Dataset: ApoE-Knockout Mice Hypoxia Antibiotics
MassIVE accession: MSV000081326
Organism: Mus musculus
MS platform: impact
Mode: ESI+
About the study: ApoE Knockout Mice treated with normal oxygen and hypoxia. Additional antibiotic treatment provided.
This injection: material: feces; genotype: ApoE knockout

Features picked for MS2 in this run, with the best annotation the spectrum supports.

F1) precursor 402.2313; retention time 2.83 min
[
91.053;17%,
95.086;36% = C7H11+,
105.069;20% = C8H9+,
107.086;43% = C8H11+,
109.101;32% = C8H13+,
117.069;17% = C9H9+,
119.085;20% = C9H11+,
121.100;31%,
123.115;22%,
126.022;62% = C2H8NO3S+,
133.102;29% = C10H13+,
135.118;38% = C10H15+,
144.100;24%,
149.135;23%,
157.100;21%,
159.118;16% = C12H15+,
165.126;16%,
249.223;29%,
259.205;14% = C18H27O+,
277.218;100% = C18H29O2+,
278.216;17% = C14H32NO2S+,
400.305;35%
]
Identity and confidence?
Composition C20H36NO5S+; not identified further. (p = 0.94)

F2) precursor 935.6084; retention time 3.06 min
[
104.107;21% = C5H14NO+,
184.074;47% = C5H15NO4P+,
450.298;6% = C22H45NO6P+,
468.308;100% = C22H47NO7P+,
469.311;18%,
470.316;6%,
490.289;6%,
935.608;10% = precursor
]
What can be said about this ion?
Composition C44H93N2O14P2+; not identified further. Class: Glycerophospholipids. (p = 0.98)

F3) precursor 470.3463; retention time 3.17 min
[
85.028;20% = C4H5O2+,
93.067;12%,
95.087;19%,
104.107;12% = C5H14NO+,
107.085;11%,
111.080;9% = C7H11O+,
121.102;25% = C9H13+,
133.101;8% = C10H13+,
135.117;21% = C10H15+,
144.103;16%,
149.131;21%,
159.118;11%,
161.132;11%,
179.147;8%,
184.074;39%,
241.192;8%,
259.203;11%,
277.216;45% = C18H29O2+,
278.221;10%,
361.236;12%,
379.248;12%,
470.347;100% = precursor
]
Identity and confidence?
[M+H]+ of CAR 19:2;O2, C26H47NO6 (rule-based lipid annotation).

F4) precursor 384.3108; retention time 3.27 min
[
80.064;10%,
84.080;15% = C5H10N+,
85.028;100% = C4H5O2+,
85.087;9%,
91.061;9%,
97.098;9%,
98.093;7%,
105.071;9% = C8H9+,
107.088;8%,
109.103;8%,
129.082;8%,
129.100;12%,
130.088;10%,
135.117;27% = C10H15+,
136.116;8%,
144.104;35%,
205.193;14%,
223.208;9%,
325.239;23% = C19H33O4+,
326.241;9%,
353.131;8%,
384.314;35% = precursor
]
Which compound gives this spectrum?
Composition C22H42NO4+; not identified further. Class: Fatty Acyls. (p = 0.90)

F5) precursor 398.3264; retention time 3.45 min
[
85.028;98% = C4H5O2+,
86.031;4%,
95.085;10% = C7H11+,
109.102;4% = C8H13+,
121.102;14% = C9H13+,
123.114;3%,
129.082;4%,
135.118;11% = C10H15+,
137.132;4% = C10H17+,
144.102;27% = C7H14NO2+,
145.106;5%,
149.137;6%,
213.113;4% = C11H17O4+,
219.208;10%,
227.135;3%,
237.221;11% = C16H29O+,
241.144;7% = C13H21O4+,
255.161;4%,
297.207;5% = C17H29O4+,
339.250;17%,
340.255;5%,
398.325;100% = precursor
]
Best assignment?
Composition C23H44NO4+; not identified further. Class: Fatty Acyls. (p = 1.00)

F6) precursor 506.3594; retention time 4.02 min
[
86.096;16% = C5H12N+,
104.107;27% = C5H14NO+,
109.097;6%,
124.998;28%,
143.018;10%,
151.081;5%,
151.149;10% = C11H19+,
163.116;6%,
173.055;5%,
181.028;24%,
182.114;5%,
184.075;100% = C5H15NO4P+,
185.072;9%,
203.150;5%,
240.099;14% = C8H19NO5P+,
246.987;5%,
349.275;5%,
435.176;5%,
492.307;5%,
492.342;8%,
504.412;5%,
506.357;23% = precursor
]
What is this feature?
C26H53NO6P+; most likely C26H52NO6P as [M+H]+. No structure assigned. Class: Glycerophospholipids. (p = 0.90)

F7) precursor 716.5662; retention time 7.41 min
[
95.080;6%,
124.115;4%,
142.938;5%,
164.924;28%,
232.909;18%,
247.242;7% = C18H31+,
252.225;5%,
252.266;17%,
253.273;11%,
264.269;100% = C18H34N+,
265.274;17%,
272.258;7% = C16H34NO2+,
282.281;13% = C18H36NO+,
283.290;5%,
310.839;5%,
488.458;5%,
506.499;5%,
518.496;17% = C34H64NO2+,
520.509;10% = C34H66NO2+,
521.500;6%,
536.499;11% = C38H64O+•,
537.501;5%
]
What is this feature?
C40H78NO9+; most likely C40H77NO9 as [M+H]+. No structure assigned. Class: Sphingolipids. (p = 0.95)
